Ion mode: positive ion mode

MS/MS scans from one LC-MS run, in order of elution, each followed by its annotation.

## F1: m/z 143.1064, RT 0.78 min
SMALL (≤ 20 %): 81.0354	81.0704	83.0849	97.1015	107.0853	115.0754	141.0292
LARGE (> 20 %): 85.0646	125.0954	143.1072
C8H15O2+; most likely C8H14O2 as [M+H]+. No structure assigned.
Chance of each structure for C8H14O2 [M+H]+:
gamma-Octanolactone, CCCCC1CCC(=O)O1 10%
3,6-Octanedione, CCC(=O)CCC(=O)CC 4%
6-methylheptane-2,5-dione, CC(=O)CCC(=O)C(C)C 4%
3-methylheptane-2,6-dione, CC(=O)CCC(C)C(C)=O 3%
2,5-Octanedione, CCCC(=O)CCC(C)=O 3%
not listed 76%
Peaks:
143.1072: C8H15O2+ (precursor)
125.0954: C8H13O+ (loss of H2O)
115.0754: C6H11O2+ (loss of C2H4)
107.0853: C8H11+ (loss of 2 H2O)
97.1015: C7H13+ (loss of CH2O2)
85.0646: C5H9O+ (loss of C3H6O)
83.0849: C6H11+ (loss of C2H4O2)
81.0704: C6H9+ (loss of C2H6O2)

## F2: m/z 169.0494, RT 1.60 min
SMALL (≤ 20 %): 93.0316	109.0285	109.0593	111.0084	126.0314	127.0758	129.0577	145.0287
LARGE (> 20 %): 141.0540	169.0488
C8H9O4+; most likely C8H8O4 as [M+H]+. No structure assigned.
Chance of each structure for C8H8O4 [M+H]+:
2,6-Dimethoxyquinone, COC1=CC(=O)C=C(OC)C1=O 35%
3-methoxy-6-methylcyclohex-5-ene-1,2,4-trione, COC1C(=O)C=C(C)C(=O)C1=O 6%
not listed 59%
Peaks:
169.0488: C8H9O4+ (precursor)
141.0540: C7H9O3+ (loss of CO)
126.0314: C6H6O3+•
111.0084: C5H3O3+ (loss of C3H6O)
109.0285: C6H5O2+ (loss of C2H4O2)

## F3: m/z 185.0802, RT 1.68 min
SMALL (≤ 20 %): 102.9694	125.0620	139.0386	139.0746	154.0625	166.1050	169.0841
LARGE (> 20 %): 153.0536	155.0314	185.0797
Composition C9H13O4+; not identified further.
Chance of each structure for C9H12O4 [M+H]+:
3,4,5-Trimethoxyphenol, COc1cc(O)cc(OC)c1OC 7%
7a-methoxy-4,5,6,7-tetrahydro-3aH-2-benzofuran-1,3-dione, COC12CCCCC1C(=O)OC2=O 4%
2,4,5-trimethoxyphenol, COc1cc(OC)c(OC)cc1O 4%
not listed 85%
Peaks:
185.0797: C9H13O4+ (precursor)
154.0625: C8H10O3+•
153.0536: C8H9O3+ (loss of CH4O)
139.0746: C8H11O2+ (loss of CH2O2)
139.0386: C7H7O3+ (loss of C2H6O)

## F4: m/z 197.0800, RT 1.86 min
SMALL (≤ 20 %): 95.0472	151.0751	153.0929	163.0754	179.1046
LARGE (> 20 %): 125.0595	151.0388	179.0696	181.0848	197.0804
Composition C10H13O4+; not identified further. Possibly formed in the source.
Peaks:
197.0804: C10H13O4+ (precursor)
179.0696: C10H11O3+ (loss of H2O)
151.0751: C9H11O2+ (loss of CH2O2)
151.0388: C8H7O3+ (loss of C2H6O)
125.0595: C7H9O2+ (loss of C3H4O2)

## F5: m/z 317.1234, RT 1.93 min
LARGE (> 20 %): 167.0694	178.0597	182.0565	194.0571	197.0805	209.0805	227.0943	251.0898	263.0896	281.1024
Composition C14H21O8+; not identified further. Possibly formed in the source.
Peaks:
281.1024: C14H17O6+ (loss of 2 H2O)
251.0898: C13H15O5+ (loss of CH6O3)
209.0805: C11H13O4+
197.0805: C10H13O4+
194.0571: C10H10O4+•
182.0565: C9H10O4+•
167.0694: C9H11O3+

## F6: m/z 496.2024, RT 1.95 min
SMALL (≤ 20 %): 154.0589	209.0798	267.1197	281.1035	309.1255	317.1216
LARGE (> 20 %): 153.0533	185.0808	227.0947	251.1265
Composition C20H34NO13+; not identified further.
Peaks:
317.1216: C14H21O8+
251.1265: C14H19O4+
227.0947: C14H13NO2+•
209.0798: C11H13O4+
185.0808: C9H13O4+

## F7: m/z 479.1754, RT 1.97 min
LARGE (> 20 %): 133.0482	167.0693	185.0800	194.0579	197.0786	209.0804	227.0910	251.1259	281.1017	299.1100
Tentative: Kelampayoside A (C20H30O13, [M+H]+), COc1cc(OC2OC(COC3OCC(O)(CO)C3O)C(O)C(O)C2O)cc(OC)c1OC, or a close isomer. The spectrum does not separate it from 2-[(3,4,5-trihydroxyoxan-2-yl)oxymethyl]-6-(3,4,5-trimethoxyphenoxy)oxane-3,4,5-triol (COc1cc(OC2OC(COC3OCC(O)C(O)C3O)C(O)C(O)C2O)cc(OC)c1OC).
Peaks:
281.1017: C14H17O6+
227.0910: C11H15O5+
209.0804: C11H13O4+
194.0579: C10H10O4+•
185.0800: C9H13O4+
167.0693: C9H11O3+

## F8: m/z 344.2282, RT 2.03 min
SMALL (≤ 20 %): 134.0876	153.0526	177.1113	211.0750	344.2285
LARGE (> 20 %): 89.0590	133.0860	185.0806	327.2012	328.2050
[M+NH4]+ of C14H30O8: heptaethylene glycol, OCCOCCOCCOCCOCCOCCOCCO. Class: Organooxygen compounds.
Chance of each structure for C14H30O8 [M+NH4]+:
heptaethylene glycol, OCCOCCOCCOCCOCCOCCOCCO 92%
not listed 8%
Peaks:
344.2285: C14H34NO8+ (precursor)
327.2012: C14H31O8+ (loss of NH3)
185.0806: C9H13O4+
177.1113: C8H17O4+ from *CCOCCOCCOCCO
133.0860: C6H13O3+ from *CCOCCOCCO
89.0590: C4H9O2+ from *CCOCCO
